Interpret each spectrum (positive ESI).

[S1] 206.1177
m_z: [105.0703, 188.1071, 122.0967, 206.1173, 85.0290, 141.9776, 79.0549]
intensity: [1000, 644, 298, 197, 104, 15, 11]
ann: ["C8H9+ loss of C4H7NO2", "C12H14NO+ loss of H2O", "C8H12N+ loss of C4H4O2", "C12H16NO2+ precursor", "C4H5O2+ loss of C8H11N", null, null]
Annotation?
C12H16NO2+; most likely C12H15NO2 as [M+H]+. No structure assigned. Estimated probability 0.86. Eluted at 216 s.
Chance of each structure for C12H15NO2 [M+H]+: 4-oxo-N-(2-phenylethyl)butanamide, O=CCCC(=O)NCCc1ccccc1 (0.47) | something else (0.53)

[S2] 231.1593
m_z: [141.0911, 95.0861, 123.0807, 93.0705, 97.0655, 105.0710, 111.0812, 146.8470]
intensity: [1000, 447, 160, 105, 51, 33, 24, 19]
ann: ["C8H13O2+ loss of C4H10O2", "C7H11+ loss of C5H12O4", "C8H11O+ loss of C4H12O3", "C7H9+ loss of C5H14O4", "C6H9O+ loss of C6H14O3", null, null, null]
Identity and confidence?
C12H23O4+; most likely C12H22O4 as [M+H]+. No structure assigned. Estimated probability 0.98. Eluted at 214 s.

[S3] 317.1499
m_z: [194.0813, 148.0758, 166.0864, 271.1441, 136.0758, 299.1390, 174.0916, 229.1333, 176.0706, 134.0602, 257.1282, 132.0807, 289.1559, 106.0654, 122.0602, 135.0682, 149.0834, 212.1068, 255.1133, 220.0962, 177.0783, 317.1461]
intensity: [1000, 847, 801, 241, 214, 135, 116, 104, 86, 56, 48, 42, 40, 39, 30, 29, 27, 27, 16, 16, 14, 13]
ann: ["C10H12NO3+ loss of C7H9NO", "C9H10NO+ loss of C8H11NO3", "C9H12NO2+ loss of C8H9NO2", null, "C8H10NO+ loss of C9H11NO3", "C17H19N2O3+ loss of H2O", "C11H12NO+ loss of C6H9NO3", null, "C10H10NO2+ loss of C7H11NO2", "C8H8NO+ loss of C9H13NO3", null, "C9H10N+ loss of C8H11NO4", null, null, null, null, null, null, null, null, null, null]
Which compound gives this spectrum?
C17H21N2O4+; most likely C17H20N2O4 as [M+H]+. No structure assigned. Estimated probability 0.86. Eluted at 229 s.
Chance of each structure for C17H20N2O4 [M+H]+: Cc1c(C=O)[nH]c(Cc2[nH]c(C=O)c(C)c2CCC(=O)O)c1C (in silico) (0.13) | Cc1c(C=O)[nH]c(Cc2[nH]c(C=O)c(CCC(=O)O)c2C)c1C (in silico) (0.03) | something else (0.84)

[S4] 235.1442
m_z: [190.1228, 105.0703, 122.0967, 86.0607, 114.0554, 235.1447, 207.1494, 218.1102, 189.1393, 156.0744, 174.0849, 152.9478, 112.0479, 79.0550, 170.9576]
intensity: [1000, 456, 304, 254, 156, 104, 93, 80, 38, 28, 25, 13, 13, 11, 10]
ann: ["C12H16NO+ loss of CH3NO", "C8H9+ loss of C5H10N2O2", "C8H12N+ loss of C5H7NO2", "C4H8NO+ loss of C9H11NO", "C5H8NO2+ loss of C8H11N", "C13H19N2O2+ precursor", "C12H19N2O+ loss of CO", null, null, null, null, null, null, null, null]
What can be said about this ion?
C13H19N2O2+; most likely C13H18N2O2 as [M+H]+. No structure assigned. Class: Carboxylic acids and derivatives. Estimated probability 0.96. Eluted at 209 s.
Chance of each structure for C13H18N2O2 [M+H]+: O=CNCCCC(=O)NCCc1ccccc1 (in silico) (0.17) | something else (0.83)

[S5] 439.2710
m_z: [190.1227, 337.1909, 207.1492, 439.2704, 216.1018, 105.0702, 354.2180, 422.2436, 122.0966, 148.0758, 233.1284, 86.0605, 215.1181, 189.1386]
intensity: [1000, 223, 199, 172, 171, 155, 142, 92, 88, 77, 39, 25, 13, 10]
ann: ["C12H16NO+", null, "C12H19N2O+", "C25H35N4O3+ precursor", "C13H14NO2+", "C8H9+", "C21H28N3O2+ loss of C4H7NO", null, "C8H12N+", "C9H10NO+", null, null, null, null]
What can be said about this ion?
C25H35N4O3+; most likely C25H34N4O3 as [M+H]+. No structure assigned. Estimated probability 0.97. Eluted at 198 s.
Chance of each structure for C25H34N4O3 [M+H]+: NCCCC(=O)NC(Cc1ccccc1)C(=O)NCCCC(=O)NCCc1ccccc1 (in silico) (0.12) | something else (0.88)

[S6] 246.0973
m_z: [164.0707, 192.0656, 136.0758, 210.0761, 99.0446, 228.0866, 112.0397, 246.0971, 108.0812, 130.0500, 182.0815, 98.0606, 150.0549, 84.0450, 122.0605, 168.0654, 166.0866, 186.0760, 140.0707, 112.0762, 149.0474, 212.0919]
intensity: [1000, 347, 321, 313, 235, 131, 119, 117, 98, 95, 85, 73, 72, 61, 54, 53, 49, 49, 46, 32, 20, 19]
ann: ["C9H10NO2+ loss of CH6O4", "C10H10NO3+ loss of 3 H2O", "C8H10NO+ loss of C2H6O5", "C10H12NO4+ loss of 2 H2O", "C5H7O2+ loss of C5H9NO4", "C10H14NO5+ loss of H2O", "C5H6NO2+ loss of C5H10O4", "C10H16NO6+ precursor", "C7H10N+ loss of C3H6O6", "C5H8NO3+ loss of C5H8O3", "C9H12NO3+ loss of CH2O2 + H2O", "C5H8NO+ loss of C5H8O5", "C8H8NO2+ loss of C2H8O4", "C4H6NO+ loss of C6H10O5", "C7H8NO+ loss of C3H8O5", "C8H10NO3+ loss of C2H6O3", "C9H12NO2+ loss of CH4O4", "C8H12NO4+ loss of C2H4O2", "C7H10NO2+ loss of C3H6O4", null, null, null]
What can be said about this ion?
C10H16NO6+; most likely C10H15NO6 as [M+H]+. No structure assigned. Estimated probability 0.78. Eluted at 58 s.

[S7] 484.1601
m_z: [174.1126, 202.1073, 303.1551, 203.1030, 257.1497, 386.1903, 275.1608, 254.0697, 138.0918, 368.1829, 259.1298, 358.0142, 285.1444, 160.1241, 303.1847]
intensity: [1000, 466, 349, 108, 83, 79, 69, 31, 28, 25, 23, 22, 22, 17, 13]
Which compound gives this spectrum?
No confident match or formula. Eluted at 194 s.

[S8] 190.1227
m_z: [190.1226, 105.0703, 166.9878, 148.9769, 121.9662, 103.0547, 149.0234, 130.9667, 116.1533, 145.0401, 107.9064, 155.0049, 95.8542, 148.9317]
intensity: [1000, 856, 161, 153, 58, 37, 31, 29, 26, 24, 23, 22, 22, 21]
ann: ["C12H16NO+ precursor", "C8H9+ loss of C4H7NO", null, null, null, "C8H7+ loss of C4H9NO", null, null, null, null, null, null, null, null]
Identity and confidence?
The ion is C12H16NO+. Estimated probability 0.98. Eluted at 235 s.

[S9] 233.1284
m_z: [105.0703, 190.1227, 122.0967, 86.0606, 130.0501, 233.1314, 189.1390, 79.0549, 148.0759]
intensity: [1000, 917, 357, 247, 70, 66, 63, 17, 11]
ann: ["C8H9+ loss of C5H8N2O2", "C12H16NO+ loss of HNCO", "C8H12N+ loss of C5H5NO2", "C4H8NO+ loss of C9H9NO", null, "C13H17N2O2+ precursor", "C12H17N2+ loss of CO2", null, null]
Annotation?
The ion is C13H17N2O2+. Estimated probability 0.99. Eluted at 235 s.

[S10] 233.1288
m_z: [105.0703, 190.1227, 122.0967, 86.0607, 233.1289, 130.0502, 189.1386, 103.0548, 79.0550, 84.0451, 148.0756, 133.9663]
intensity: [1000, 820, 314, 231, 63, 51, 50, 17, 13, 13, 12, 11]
ann: ["C8H9+ loss of C5H8N2O2", "C12H16NO+ loss of HNCO", "C8H12N+ loss of C5H5NO2", "C4H8NO+ loss of C9H9NO", "C13H17N2O2+ precursor", null, "C12H17N2+ loss of CO2", null, null, null, null, null]
What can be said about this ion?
The ion is C13H17N2O2+. Estimated probability 0.99. Eluted at 202 s.
Chance of each structure for C13H18N2O3 [M+H-H2O]+: [4-oxo-4-(2-phenylethylamino)butyl]carbamic acid, O=C(O)NCCCC(=O)NCCc1ccccc1 (0.19) | N'-hydroxy-N-(2-phenylethyl)pentanediamide, O=C(CCCC(=O)NCCc1ccccc1)NO (0.04) | something else (0.77)

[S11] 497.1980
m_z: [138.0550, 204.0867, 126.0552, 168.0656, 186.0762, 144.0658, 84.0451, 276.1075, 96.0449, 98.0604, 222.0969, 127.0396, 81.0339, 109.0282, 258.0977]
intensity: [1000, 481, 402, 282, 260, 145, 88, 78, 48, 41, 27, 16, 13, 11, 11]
ann: ["C7H8NO2+", "C8H14NO5+ HexNAc oxonium", "C6H8NO2+", "C8H10NO3+", "C8H12NO4+", "C6H10NO3+", "C4H6NO+", null, null, "C5H8NO+", null, null, null, null, null]
What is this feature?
(NAG)(NAM)-None, C19H32N2O13, [M+H]+, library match (level 2). SMILES CC(=O)NC1C(OC2C(CO)OC(O)C(NC(C)=O)C2OC(C)C(=O)O)OC(CO)C(O)C1O. Eluted at 51 s.

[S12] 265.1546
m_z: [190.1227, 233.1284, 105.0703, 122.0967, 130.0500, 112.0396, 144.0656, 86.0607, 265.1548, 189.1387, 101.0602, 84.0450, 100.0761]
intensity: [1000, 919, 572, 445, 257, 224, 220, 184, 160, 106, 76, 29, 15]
ann: ["C12H16NO+ loss of C2H5NO2", "C13H17N2O2+ loss of CH4O", "C8H9+ loss of C6H12N2O3", "C8H12N+ loss of C6H9NO3", "C5H8NO3+ loss of C9H13N", "C5H6NO2+ loss of C9H15NO", "C6H10NO3+ loss of C8H11N", "C4H8NO+ loss of C10H13NO2", "C14H21N2O3+ precursor", "C12H17N2+ loss of C2H4O3", "C5H9O2+ loss of C9H12N2O", null, null]
Identity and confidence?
The ion is C14H21N2O3+. Class: Carboxylic acids and derivatives. Estimated probability 0.99. Eluted at 236 s.

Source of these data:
Organism: Stachytarpheta cayennensis
Acquired on: Q Exactive
Method: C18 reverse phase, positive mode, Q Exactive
Material: plant
Extract: methanol-water (4:1)
Latitude and longitude as deposited: 21.65 N, 158.07 W
Data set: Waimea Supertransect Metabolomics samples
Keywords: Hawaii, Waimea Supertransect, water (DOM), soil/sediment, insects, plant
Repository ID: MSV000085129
